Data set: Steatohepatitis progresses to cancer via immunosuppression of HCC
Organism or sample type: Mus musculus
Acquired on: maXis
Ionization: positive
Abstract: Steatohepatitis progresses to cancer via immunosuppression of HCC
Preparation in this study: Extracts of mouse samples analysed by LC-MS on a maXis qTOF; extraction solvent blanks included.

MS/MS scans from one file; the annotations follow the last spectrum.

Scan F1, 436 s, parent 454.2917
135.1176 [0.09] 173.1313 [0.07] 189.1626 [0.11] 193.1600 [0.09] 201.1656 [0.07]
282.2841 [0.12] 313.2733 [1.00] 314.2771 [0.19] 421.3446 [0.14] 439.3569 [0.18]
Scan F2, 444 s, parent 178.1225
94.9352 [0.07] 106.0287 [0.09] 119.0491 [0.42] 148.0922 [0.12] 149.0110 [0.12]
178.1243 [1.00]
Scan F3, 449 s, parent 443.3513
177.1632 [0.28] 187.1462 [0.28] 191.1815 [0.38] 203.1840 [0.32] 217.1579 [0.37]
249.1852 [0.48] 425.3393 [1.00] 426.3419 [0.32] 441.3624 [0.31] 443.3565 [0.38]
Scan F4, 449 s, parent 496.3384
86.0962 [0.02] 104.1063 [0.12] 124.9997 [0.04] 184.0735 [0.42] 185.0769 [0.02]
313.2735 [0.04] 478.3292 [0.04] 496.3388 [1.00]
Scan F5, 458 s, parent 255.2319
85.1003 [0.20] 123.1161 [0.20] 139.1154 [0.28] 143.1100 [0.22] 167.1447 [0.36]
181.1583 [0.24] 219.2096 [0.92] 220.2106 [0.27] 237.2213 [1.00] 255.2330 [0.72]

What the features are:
F1 (454.2917): [M+H]+ of LPE 16:0, C21H44NO7P (rule-based lipid annotation).
Assigned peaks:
  313.2733 C19H37O3+ (C2H8NO4P lost)
  201.1656 C15H21+
  193.1600 C13H21O+
  189.1626 C14H21+
  173.1313 C13H17+
  135.1176 C10H15+
F2 (178.1225): Likely formula C11H15NO ([M+H]+, ion C11H16NO+).
Assigned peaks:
  178.1243 C11H16NO+ (precursor)
  119.0491 C8H7O+ (C3H9N lost)
  106.0287 C6H4NO+ (C5H12 lost)
F3 (443.3513): The ion is C29H47O3+.
Assigned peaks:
  443.3565 C29H47O3+ (precursor)
  425.3393 C29H45O2+ (H2O lost)
  249.1852 C16H25O2+ (C13H22O lost)
  217.1579 C15H21O+
  187.1462 C14H19+
  177.1632 C13H21+
F4 (496.3384): lysophosphatidylcholine; LPC 16:0; C24H50NO7P; [M+H]+.
Assigned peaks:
  496.3388 C24H51NO7P+ (precursor)
  478.3292 C24H49NO6P+ (H2O lost)
  313.2735 C19H37O3+ (C5H14NO4P lost)
  124.9997 C2H6O4P+
  104.1063 C5H14NO+
  86.0962 C5H12N+
F5 (255.2319): The ion is C16H31O2+.
Assigned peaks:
  255.2330 C16H31O2+ (precursor)
  237.2213 C16H29O+ (H2O lost)
  219.2096 C16H27+ (2 H2O lost)
  181.1583 C12H21O+ (C4H10O lost)
  123.1161 C9H15+ (C7H16O2 lost)
  85.1003 C6H13+ (C10H18O2 lost)
